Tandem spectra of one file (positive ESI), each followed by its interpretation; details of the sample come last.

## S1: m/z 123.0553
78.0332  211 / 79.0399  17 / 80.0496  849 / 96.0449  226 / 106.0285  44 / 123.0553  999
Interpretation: C6H6N2O, seen as [M+H]+; assigned to Nicotinamide, NC(=O)c1cccnc1. Estimated probability 0.91. Retention 57 s.
Candidates for C6H6N2O [M+H]+, with the chance of each: 91% Nicotinamide, NC(=O)c1cccnc1 | 9% something else
Peaks: 78.0332 C5H4N+ (loss of CH3NO) | 80.0496 C5H6N+ (loss of HNCO) | 96.0449 C5H6NO+ (loss of HCN) | 106.0285 C6H4NO+ (loss of NH3) | 123.0553 precursor

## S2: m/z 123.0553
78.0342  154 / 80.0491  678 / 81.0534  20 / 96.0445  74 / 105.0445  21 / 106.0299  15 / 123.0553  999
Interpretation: C6H6N2O, seen as [M+H]+; assigned to Nicotinamide, NC(=O)c1cccnc1. Estimated probability 0.90. Retention 61 s.
Candidates for C6H6N2O [M+H]+, with the chance of each: 90% Nicotinamide, NC(=O)c1cccnc1 | 10% something else
Peaks: 78.0342 C5H4N+ (loss of CH3NO) | 80.0491 C5H6N+ (loss of HNCO) | 96.0445 C5H6NO+ (loss of HCN) | 123.0553 precursor

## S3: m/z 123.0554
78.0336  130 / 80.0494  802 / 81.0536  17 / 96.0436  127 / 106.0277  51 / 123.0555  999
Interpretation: C6H6N2O, seen as [M+H]+; assigned to Nicotinamide, NC(=O)c1cccnc1. Estimated probability 0.91. Retention 69 s.
Candidates for C6H6N2O [M+H]+, with the chance of each: 91% Nicotinamide, NC(=O)c1cccnc1 | 9% something else
Peaks: 78.0336 C5H4N+ (loss of CH3NO) | 80.0494 C5H6N+ (loss of HNCO) | 96.0436 C5H6NO+ (loss of HCN) | 106.0277 C6H4NO+ (loss of NH3) | 123.0555 precursor

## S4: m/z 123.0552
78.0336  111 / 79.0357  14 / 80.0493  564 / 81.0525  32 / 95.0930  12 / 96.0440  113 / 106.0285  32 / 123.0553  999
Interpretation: Composition C6H7N2O+; not identified further. Likely class: Pyridines and derivatives. Estimated probability 1.00. Retention 72 s.
Peaks: 78.0336 C5H4N+ (loss of CH3NO) | 80.0493 C5H6N+ (loss of HNCO) | 96.0440 C5H6NO+ (loss of HCN) | 106.0285 C6H4NO+ (loss of NH3) | 123.0553 precursor

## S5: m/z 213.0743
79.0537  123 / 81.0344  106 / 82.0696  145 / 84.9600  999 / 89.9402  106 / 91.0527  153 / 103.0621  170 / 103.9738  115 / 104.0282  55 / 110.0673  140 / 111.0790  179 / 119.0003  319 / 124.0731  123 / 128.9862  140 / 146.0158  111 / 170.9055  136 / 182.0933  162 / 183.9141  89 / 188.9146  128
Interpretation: No annotation. Retention 81 s.

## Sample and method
Organism or sample type: Mus musculus
Acquired on: maXis
Study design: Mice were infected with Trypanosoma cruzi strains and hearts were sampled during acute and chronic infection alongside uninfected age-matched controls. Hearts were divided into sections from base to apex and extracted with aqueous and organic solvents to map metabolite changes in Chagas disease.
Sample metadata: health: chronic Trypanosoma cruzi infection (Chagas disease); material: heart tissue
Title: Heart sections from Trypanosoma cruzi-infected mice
